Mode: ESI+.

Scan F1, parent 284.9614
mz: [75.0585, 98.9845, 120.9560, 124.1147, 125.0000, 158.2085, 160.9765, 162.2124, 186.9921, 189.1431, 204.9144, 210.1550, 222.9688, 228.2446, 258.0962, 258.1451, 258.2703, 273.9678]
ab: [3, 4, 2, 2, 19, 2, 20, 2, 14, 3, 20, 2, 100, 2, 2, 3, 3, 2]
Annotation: [M+H]+, C6H12Cl3O4P, O=P(OCCCl)(OCCCl)OCCCl, Tris(2-chloroethyl) phosphate [level 2]. It comes off at 291 s.

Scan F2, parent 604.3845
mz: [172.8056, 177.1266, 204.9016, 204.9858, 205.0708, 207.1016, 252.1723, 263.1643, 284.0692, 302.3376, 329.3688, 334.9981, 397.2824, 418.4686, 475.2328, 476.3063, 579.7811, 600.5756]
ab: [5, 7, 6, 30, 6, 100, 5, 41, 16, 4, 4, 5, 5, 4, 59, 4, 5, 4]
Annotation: Composition C34H54NO8+; not identified further. (p = 0.95). It comes off at 1729 s.
Assigned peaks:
m/z 475.2328 C26H35O8+ (C8H19N lost)
m/z 263.1643 C16H23O3+
m/z 207.1016 C12H15O3+
m/z 205.0708 C8H13O6+
m/z 204.9858 C5H3NO8+•
m/z 177.1266 C12H17O+

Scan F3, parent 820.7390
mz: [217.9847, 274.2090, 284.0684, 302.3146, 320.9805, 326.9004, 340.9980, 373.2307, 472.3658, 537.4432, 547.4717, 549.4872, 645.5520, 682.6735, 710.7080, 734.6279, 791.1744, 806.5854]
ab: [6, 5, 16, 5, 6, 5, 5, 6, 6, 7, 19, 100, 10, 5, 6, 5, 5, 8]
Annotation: [M+NH4]+ of TG 48:2, C51H94O6 (rule-based lipid annotation). It comes off at 1852 s.
Assigned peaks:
m/z 734.6279 C45H84NO6+ (C6H14 lost)
m/z 549.4872 C35H65O4+
m/z 547.4717 C35H63O4+

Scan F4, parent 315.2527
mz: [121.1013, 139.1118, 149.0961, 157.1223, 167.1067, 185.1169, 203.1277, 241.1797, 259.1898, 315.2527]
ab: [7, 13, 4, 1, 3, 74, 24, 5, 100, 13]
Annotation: Putatively Dibutyl sebacate (C18H34O4, [M+H]+): CCCCOC(=O)CCCCCCCCC(=O)OCCCC. It comes off at 1885 s.
Assigned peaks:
m/z 315.2527 C18H35O4+ (precursor)
m/z 259.1898 C14H27O4+ (*OC(=O)CCCCCCCCC(=O)OCCCC)
m/z 241.1797 C14H25O3+ (*C(=O)CCCCCCCCC(=O)OCCCC)
m/z 203.1277 C10H19O4+ (C8H16 lost)
m/z 185.1169 C10H17O3+ (C8H18O lost)
m/z 167.1067 C10H15O2+ (C8H20O2 lost)
m/z 157.1223 C9H17O2+ (*CCCCC(=O)OCCCC)
m/z 149.0961 C10H13O+ (C8H22O3 lost)
m/z 139.1118 C9H15O+ (C9H20O3 lost)
m/z 121.1013 C9H13+ (C9H22O4 lost)

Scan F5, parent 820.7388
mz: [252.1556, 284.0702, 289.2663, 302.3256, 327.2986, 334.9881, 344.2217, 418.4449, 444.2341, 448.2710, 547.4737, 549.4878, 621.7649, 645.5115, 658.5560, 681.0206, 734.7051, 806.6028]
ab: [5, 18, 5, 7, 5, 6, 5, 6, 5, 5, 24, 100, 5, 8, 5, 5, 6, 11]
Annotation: triacylglycerol; TG 48:2; C51H94O6; [M+NH4]+. It comes off at 1888 s.
Assigned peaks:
m/z 549.4878 C35H65O4+
m/z 547.4737 C35H63O4+
m/z 344.2217 C21H30NO3+

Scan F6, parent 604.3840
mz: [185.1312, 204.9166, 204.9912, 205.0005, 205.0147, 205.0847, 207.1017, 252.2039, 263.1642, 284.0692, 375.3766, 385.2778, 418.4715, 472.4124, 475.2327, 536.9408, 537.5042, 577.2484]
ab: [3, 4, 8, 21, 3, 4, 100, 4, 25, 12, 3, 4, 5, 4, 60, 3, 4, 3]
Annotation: Composition C34H54NO8+; not identified further. (p = 0.95). It comes off at 1994 s.
Assigned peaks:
m/z 475.2327 C26H35O8+ (C8H19N lost)
m/z 263.1642 C16H23O3+
m/z 207.1017 C12H15O3+

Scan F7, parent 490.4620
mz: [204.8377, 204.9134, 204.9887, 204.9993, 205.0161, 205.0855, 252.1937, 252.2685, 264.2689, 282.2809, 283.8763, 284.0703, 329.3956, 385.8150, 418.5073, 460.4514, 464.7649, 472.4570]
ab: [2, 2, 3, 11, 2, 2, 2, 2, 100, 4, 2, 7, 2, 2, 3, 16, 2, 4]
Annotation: Head-group and chain ions give ceramide: Cer 18:1;O2/14:1, C32H61NO3, [M+H-H2O]+. It comes off at 2003 s.
Assigned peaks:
m/z 460.4514 C31H58NO+ (CH2O lost)
m/z 264.2689 C18H34N+

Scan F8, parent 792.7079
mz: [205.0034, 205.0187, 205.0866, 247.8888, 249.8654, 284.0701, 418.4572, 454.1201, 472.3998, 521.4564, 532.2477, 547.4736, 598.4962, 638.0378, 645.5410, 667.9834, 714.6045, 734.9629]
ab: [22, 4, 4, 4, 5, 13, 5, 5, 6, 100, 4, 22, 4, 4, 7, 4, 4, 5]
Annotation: triacylglycerol; TG 46:2; C49H90O6; [M+NH4]+. It comes off at 2195 s.
Assigned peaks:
m/z 547.4736 C35H63O4+
m/z 521.4564 C33H61O4+
m/z 472.3998 C27H54NO5+
m/z 205.0866 C12H13O3+

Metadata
Species: Chlorella sorokiniana
MS platform: LTQ Orbitrap
Material: culture
Extract: acetonitrile
Project: Thesis - Chapter 3: Extraction Solvent
